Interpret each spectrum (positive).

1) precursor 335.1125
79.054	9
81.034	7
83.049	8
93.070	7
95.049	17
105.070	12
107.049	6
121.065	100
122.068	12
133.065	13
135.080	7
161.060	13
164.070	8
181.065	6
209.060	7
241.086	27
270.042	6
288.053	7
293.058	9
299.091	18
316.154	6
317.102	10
Best ion formula, uncertain: C17H19O7+. (p = 0.81). tR 195 s.
Peak assignments: 79.054 C6H7+; 81.034 C5H5O+; 83.049 C5H7O+; 93.070 C7H9+; 95.049 C6H7O+; 105.070 C8H9+; 107.049 C7H7O+; 121.065 C8H9O+; 133.065 C9H9O+; 135.080 C9H11O+; 161.060 C10H9O2+; 181.065 C13H9O+; 209.060 C14H9O2+; 241.086 C15H13O3+; 299.091 C17H15O5+; 317.102 C17H17O6+

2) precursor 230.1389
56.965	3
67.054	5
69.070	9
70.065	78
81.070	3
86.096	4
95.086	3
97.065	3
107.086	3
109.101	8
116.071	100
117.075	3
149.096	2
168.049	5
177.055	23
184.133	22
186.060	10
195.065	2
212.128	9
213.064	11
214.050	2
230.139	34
C11H20NO4+; most likely C11H19NO4 as [M+H]+. No structure assigned. Class: Carboxylic acids and derivatives. (p = 0.95). tR 193 s.
Peak assignments: 67.054 C5H7+; 69.070 C5H9+; 70.065 C4H8N+; 109.101 C8H13+; 116.071 C5H10NO2+; 184.133 C10H18NO2+; 212.128 C11H18NO3+; 230.139 C11H20NO4+ (precursor)
Ranked candidates for C11H19NO4 [M+H]+: CCCC(O)CC(=O)N1CCCC1C(=O)O (in silico) (9%); CC(C)CC(O)C(=O)N1CCCC1C(=O)O (in silico) (5%); none of these (86%)

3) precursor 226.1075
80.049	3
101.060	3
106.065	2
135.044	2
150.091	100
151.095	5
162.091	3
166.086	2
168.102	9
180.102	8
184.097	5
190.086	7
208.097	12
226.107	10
C11H16NO4+; most likely C11H15NO4 as [M+H]+. No structure assigned. (p = 0.98). tR 184 s.
Peak assignments: 150.091 C9H12NO+; 168.102 C9H14NO2+; 180.102 C10H14NO2+; 184.097 C9H14NO3+; 190.086 C11H12NO2+; 208.097 C11H14NO3+; 226.107 C11H16NO4+ (precursor)

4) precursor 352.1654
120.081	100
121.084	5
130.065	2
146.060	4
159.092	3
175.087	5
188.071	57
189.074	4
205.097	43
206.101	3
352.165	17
[M+H]+, C20H21N3O3, NC(Cc1ccccc1)C(=O)NC(Cc1c[nH]c2ccccc12)C(=O)O, H-phe-trp-oh [level 2]. Belongs to Organic acids and derivatives > Carboxylic acids and derivatives. tR 197 s.
Peak assignments: 120.081 C8H10N+ phenylalanine immonium; 130.065 C9H8N+ indolylmethyl (quinolinium); 146.060 C9H8NO+; 159.092 C10H11N2+ tryptophan immonium; 175.087 C10H11N2O+; 188.071 C11H10NO2+ (*C(Cc1c[nH]c2ccccc12)C(=O)O); 205.097 C11H13N2O2+ (*NC(Cc1c[nH]c2ccccc12)C(=O)O); 352.165 C20H22N3O3+ (precursor)

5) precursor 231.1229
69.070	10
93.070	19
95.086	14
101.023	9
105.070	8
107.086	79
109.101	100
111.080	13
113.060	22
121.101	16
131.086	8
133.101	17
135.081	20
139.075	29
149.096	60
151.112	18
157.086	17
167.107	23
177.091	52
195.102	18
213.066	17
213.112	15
C11H19O5+; most likely C11H18O5 as [M+H]+. No structure assigned. (p = 0.91). tR 185 s.
Peak assignments: 69.070 C5H9+; 93.070 C7H9+; 95.086 C7H11+; 101.023 C4H5O3+; 105.070 C8H9+; 107.086 C8H11+; 109.101 C8H13+; 111.080 C7H11O+; 113.060 C6H9O2+; 131.086 C10H11+; 133.101 C10H13+; 135.081 C9H11O+; 139.075 C8H11O2+; 149.096 C10H13O+; 151.112 C10H15O+; 157.086 C8H13O3+; 167.107 C10H15O2+; 177.091 C11H13O2+; 195.102 C11H15O3+; 213.112 C11H17O4+

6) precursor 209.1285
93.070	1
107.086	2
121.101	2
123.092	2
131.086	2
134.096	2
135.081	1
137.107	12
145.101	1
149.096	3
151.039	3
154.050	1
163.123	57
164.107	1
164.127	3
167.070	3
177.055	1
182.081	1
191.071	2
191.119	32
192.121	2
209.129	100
Composition C11H17N2O2+; not identified further. (p = 0.98). tR 193 s.
Peak assignments: 134.096 C9H12N+; 137.107 C8H13N2+; 149.096 C10H13O+; 163.123 C10H15N2+; 191.119 C11H15N2O+; 209.129 C11H17N2O2+ (precursor)

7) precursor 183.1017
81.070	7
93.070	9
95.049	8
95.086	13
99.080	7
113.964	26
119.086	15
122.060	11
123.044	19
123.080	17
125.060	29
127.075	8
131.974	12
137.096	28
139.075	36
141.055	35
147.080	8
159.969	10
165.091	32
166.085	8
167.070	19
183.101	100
Composition C10H15O3+; not identified further. (p = 1.00). tR 189 s.
Peak assignments: 81.070 C6H9+; 93.070 C7H9+; 95.049 C6H7O+; 95.086 C7H11+; 99.080 C6H11O+; 119.086 C9H11+; 123.044 C7H7O2+; 123.080 C8H11O+; 125.060 C7H9O2+; 127.075 C7H11O2+; 137.096 C9H13O+; 139.075 C8H11O2+; 141.055 C7H9O3+; 147.080 C10H11O+; 165.091 C10H13O2+; 167.070 C9H11O3+; 183.101 C10H15O3+ (precursor)

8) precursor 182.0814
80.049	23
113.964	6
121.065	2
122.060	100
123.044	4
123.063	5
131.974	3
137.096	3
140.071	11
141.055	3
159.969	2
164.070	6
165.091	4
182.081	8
C9H12NO3+; most likely C9H11NO3 as [M+H]+. No structure assigned. (p = 0.99). tR 182 s.
Peak assignments: 80.049 C5H6N+; 122.060 C7H8NO+; 123.044 C7H7O2+; 140.071 C7H10NO2+; 164.070 C9H10NO2+; 182.081 C9H12NO3+ (precursor)

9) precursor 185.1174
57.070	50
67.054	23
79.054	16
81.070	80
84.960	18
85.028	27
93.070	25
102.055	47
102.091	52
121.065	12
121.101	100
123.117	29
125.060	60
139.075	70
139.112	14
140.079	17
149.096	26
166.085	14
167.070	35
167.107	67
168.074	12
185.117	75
C10H17O3+; most likely C10H16O3 as [M+H]+. No structure assigned. (p = 0.91). tR 182 s.
Peak assignments: 57.070 C4H9+; 67.054 C5H7+; 79.054 C6H7+; 81.070 C6H9+; 85.028 C4H5O2+; 93.070 C7H9+; 121.065 C8H9O+; 123.117 C9H15+; 125.060 C7H9O2+; 139.075 C8H11O2+; 139.112 C9H15O+; 149.096 C10H13O+; 167.107 C10H15O2+; 185.117 C10H17O3+ (precursor)

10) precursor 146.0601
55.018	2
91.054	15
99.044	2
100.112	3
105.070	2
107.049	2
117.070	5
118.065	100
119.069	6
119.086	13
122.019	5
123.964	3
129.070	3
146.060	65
Composition C9H8NO+; not identified further. (p = 1.00). tR 194 s.
Peak assignments: 91.054 C7H7+; 118.065 C8H8N+; 146.060 C9H8NO+ (precursor)

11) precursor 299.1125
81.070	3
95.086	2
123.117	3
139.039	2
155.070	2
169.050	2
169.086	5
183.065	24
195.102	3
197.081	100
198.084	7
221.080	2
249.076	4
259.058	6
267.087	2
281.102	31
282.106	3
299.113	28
Composition C14H19O7+; not identified further. (p = 1.00). tR 186 s.
Peak assignments: 169.086 C9H13O3+; 183.065 C9H11O4+; 197.081 C10H13O4+; 249.076 C13H13O5+; 281.102 C14H17O6+; 299.113 C14H19O7+ (precursor)

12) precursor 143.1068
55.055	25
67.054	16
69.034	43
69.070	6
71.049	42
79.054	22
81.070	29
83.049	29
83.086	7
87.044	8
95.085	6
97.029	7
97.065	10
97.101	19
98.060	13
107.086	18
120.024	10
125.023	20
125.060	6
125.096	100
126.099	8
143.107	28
Composition C8H15O2+; not identified further. (p = 1.00). tR 186 s.
Peak assignments: 55.055 C4H7+; 67.054 C5H7+; 69.034 C4H5O+; 69.070 C5H9+; 71.049 C4H7O+; 79.054 C6H7+; 81.070 C6H9+; 83.049 C5H7O+; 83.086 C6H11+; 87.044 C4H7O2+; 95.085 C7H11+; 97.065 C6H9O+; 97.101 C7H13+; 107.086 C8H11+; 125.096 C8H13O+; 143.107 C8H15O2+ (precursor)

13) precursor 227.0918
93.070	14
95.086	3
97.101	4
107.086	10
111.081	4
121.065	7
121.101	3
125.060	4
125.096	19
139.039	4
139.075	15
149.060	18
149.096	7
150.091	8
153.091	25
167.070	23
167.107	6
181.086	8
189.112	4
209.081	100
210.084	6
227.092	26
C11H15O5+; most likely C11H14O5 as [M+H]+. No structure assigned. Class: Pyrans. (p = 0.99). tR 195 s.
Peak assignments: 93.070 C7H9+; 97.101 C7H13+; 107.086 C8H11+; 111.081 C7H11O+; 121.065 C8H9O+; 125.096 C8H13O+; 139.075 C8H11O2+; 149.060 C9H9O2+; 149.096 C10H13O+; 153.091 C9H13O2+; 167.070 C9H11O3+; 181.086 C10H13O3+; 209.081 C11H13O4+; 227.092 C11H15O5+ (precursor)

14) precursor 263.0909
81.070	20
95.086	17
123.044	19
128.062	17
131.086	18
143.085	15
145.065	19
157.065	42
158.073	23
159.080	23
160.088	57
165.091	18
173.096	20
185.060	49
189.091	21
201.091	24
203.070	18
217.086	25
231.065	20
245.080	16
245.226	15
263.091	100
Composition C14H15O5+; not identified further. (p = 0.99). tR 198 s.
Peak assignments: 81.070 C6H9+; 95.086 C7H11+; 123.044 C7H7O2+; 128.062 C10H8+•; 131.086 C10H11+; 143.085 C11H11+; 145.065 C10H9O+; 157.065 C11H9O+; 158.073 C11H10O+•; 159.080 C11H11O+; 160.088 C11H12O+•; 165.091 C10H13O2+; 173.096 C12H13O+; 185.060 C12H9O2+; 189.091 C12H13O2+; 201.091 C13H13O2+; 203.070 C12H11O3+; 217.086 C13H13O3+; 231.065 C13H11O4+; 245.080 C14H13O4+; 263.091 C14H15O5+ (precursor)

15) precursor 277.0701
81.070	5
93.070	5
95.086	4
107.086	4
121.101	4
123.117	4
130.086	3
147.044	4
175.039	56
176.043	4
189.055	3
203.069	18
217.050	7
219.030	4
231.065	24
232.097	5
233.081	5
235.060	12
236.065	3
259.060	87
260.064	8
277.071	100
C14H13O6+; most likely C14H12O6 as [M+H]+. No structure assigned. (p = 0.97). tR 187 s.
Peak assignments: 81.070 C6H9+; 93.070 C7H9+; 147.044 C9H7O2+; 175.039 C10H7O3+; 217.050 C12H9O4+; 219.030 C11H7O5+; 231.065 C13H11O4+; 233.081 C13H13O4+; 235.060 C12H11O5+; 259.060 C14H11O5+; 277.071 C14H13O6+ (precursor)

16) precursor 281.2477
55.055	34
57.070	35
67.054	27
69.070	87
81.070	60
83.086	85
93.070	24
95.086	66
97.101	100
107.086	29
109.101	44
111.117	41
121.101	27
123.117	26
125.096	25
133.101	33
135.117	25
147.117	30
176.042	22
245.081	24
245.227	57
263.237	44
FA 18:2, C18H32O2, [M+H]+ (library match). Belongs to fatty acid. tR 181 s.
Peak assignments: 57.070 C4H9+; 67.054 C5H7+; 69.070 C5H9+; 81.070 C6H9+; 83.086 C6H11+; 93.070 C7H9+; 95.086 C7H11+; 97.101 C7H13+; 107.086 C8H11+; 109.101 C8H13+; 111.117 C8H15+; 123.117 C9H15+; 125.096 C8H13O+; 133.101 C10H13+; 135.117 C10H15+; 147.117 C11H15+; 245.227 C18H29+; 263.237 C18H31O+

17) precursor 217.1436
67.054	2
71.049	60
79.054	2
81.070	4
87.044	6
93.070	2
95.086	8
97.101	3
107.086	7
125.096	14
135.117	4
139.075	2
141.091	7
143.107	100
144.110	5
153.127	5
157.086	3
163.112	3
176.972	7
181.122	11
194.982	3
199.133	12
C11H21O4+; most likely C11H20O4 as [M+H]+. No structure assigned. (p = 0.93). tR 197 s.
Peak assignments: 71.049 C4H7O+; 87.044 C4H7O2+; 95.086 C7H11+; 107.086 C8H11+; 125.096 C8H13O+; 141.091 C8H13O2+; 143.107 C8H15O2+; 153.127 C10H17O+; 181.122 C11H17O2+; 199.133 C11H19O3+

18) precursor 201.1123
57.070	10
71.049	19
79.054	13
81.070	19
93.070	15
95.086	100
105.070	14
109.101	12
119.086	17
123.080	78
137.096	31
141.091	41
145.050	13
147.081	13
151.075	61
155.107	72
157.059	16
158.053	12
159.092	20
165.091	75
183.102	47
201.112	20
Composition C10H17O4+; not identified further. (p = 0.99). tR 187 s.
Peak assignments: 57.070 C4H9+; 71.049 C4H7O+; 79.054 C6H7+; 81.070 C6H9+; 93.070 C7H9+; 95.086 C7H11+; 105.070 C8H9+; 109.101 C8H13+; 119.086 C9H11+; 123.080 C8H11O+; 137.096 C9H13O+; 141.091 C8H13O2+; 145.050 C6H9O4+; 147.081 C10H11O+; 151.075 C9H11O2+; 155.107 C9H15O2+; 165.091 C10H13O2+; 183.102 C10H15O3+; 201.112 C10H17O4+ (precursor)

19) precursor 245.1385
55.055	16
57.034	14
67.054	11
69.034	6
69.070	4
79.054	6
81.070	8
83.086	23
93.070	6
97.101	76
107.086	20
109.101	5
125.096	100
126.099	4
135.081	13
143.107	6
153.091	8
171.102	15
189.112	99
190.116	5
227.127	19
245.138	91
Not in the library, but it fragments like Diethyl 2-methyl-3-oxosuccinate (CCOC(=O)C(=O)C(C)C(=O)OCC) offset by +42.0470 = +C3H6. That gives C12H20O5 ([M+H]+). The formula is firmer than the structure. tR 192 s.
Peak assignments: 55.055 C4H7+; 57.034 C3H5O+; 67.054 C5H7+; 69.034 C4H5O+; 69.070 C5H9+; 79.054 C6H7+; 81.070 C6H9+; 83.086 C6H11+; 93.070 C7H9+; 97.101 C7H13+; 107.086 C8H11+; 109.101 C8H13+; 125.096 C8H13O+; 135.081 C9H11O+; 153.091 C9H13O2+; 171.102 C9H15O3+; 189.112 C9H17O4+; 245.138 C12H21O5+ (precursor)

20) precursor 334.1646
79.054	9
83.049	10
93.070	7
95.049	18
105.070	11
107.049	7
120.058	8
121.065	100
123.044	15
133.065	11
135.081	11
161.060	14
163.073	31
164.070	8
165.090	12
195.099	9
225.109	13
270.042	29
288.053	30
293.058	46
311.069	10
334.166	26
Composition C18H24NO5+; not identified further. (p = 1.00). tR 198 s.
Peak assignments: 79.054 C6H7+; 83.049 C5H7O+; 93.070 C7H9+; 95.049 C6H7O+; 105.070 C8H9+; 107.049 C7H7O+; 121.065 C8H9O+; 123.044 C7H7O2+; 133.065 C9H9O+; 135.081 C9H11O+; 161.060 C10H9O2+; 164.070 C9H10NO2+; 334.166 C18H24NO5+ (precursor)

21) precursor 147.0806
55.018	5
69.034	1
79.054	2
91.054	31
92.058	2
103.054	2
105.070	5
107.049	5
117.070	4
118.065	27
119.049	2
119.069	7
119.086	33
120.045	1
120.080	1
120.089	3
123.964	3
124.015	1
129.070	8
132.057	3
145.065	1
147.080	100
Composition C10H11O+; not identified further. (p = 1.00). tR 195 s.
Peak assignments: 55.018 C3H3O+; 79.054 C6H7+; 91.054 C7H7+; 103.054 C8H7+; 105.070 C8H9+; 107.049 C7H7O+; 117.070 C9H9+; 119.049 C8H7O+; 119.086 C9H11+; 129.070 C10H9+; 147.080 C10H11O+ (precursor)

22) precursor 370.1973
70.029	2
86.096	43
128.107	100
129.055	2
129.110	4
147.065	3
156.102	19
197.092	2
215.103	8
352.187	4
C17H28N3O6+; most likely C17H27N3O6 as [M+H]+. No structure assigned. Class: Carboxylic acids and derivatives. (p = 0.86). tR 190 s.
Peak assignments: 86.096 C5H12N+; 128.107 C7H14NO+; 156.102 C8H14NO2+; 215.103 C9H15N2O4+

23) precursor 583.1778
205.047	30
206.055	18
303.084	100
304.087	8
Composition C28H32NaO12+; not identified further. (p = 0.99). tR 191 s.
Peak assignments: 205.047 C9H10NaO4+; 206.055 C9H11NaO4+•; 303.084 C14H16NaO6+

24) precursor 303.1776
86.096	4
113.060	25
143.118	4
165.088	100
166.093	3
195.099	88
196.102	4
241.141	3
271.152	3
[M]+ of C11H23N6O4; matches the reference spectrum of COCN(COC)c1nc(N)nc(N(COC)COC)[nH+]1. (Organoheterocyclic compounds). tR 183 s.
Peak assignments: 165.088 C6H9N6+; 241.141 C9H17N6O2+; 271.152 C10H19N6O3+

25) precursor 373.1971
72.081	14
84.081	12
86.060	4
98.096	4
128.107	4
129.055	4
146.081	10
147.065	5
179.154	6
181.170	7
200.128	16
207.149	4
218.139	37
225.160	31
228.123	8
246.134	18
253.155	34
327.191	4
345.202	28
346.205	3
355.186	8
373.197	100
C17H29N2O7+; most likely C17H28N2O7 as [M+H]+. No structure assigned. (p = 0.85). tR 184 s.
Peak assignments: 72.081 C4H10N+; 84.081 C5H10N+; 86.060 C4H8NO+; 98.096 C6H12N+; 128.107 C7H14NO+; 129.055 C6H9O3+; 146.081 C6H12NO3+; 147.065 C6H11O4+; 179.154 C11H19N2+; 181.170 C11H21N2+; 200.128 C10H18NO3+; 207.149 C12H19N2O+; 218.139 C10H20NO4+; 225.160 C12H21N2O2+; 228.123 C11H18NO4+; 246.134 C11H20NO5+; 253.155 C13H21N2O3+; 327.191 C16H27N2O5+; 345.202 C16H29N2O6+; 355.186 C17H27N2O6+; 373.197 C17H29N2O7+ (precursor)

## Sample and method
Species: Alternaria
Instrument: Q Exactive
Material: fungal culture extract
Time: 3 weeks
Extract: ethyl acetate
Method: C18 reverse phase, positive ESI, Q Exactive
Project: Chemical and Genetic Fungal Diversity
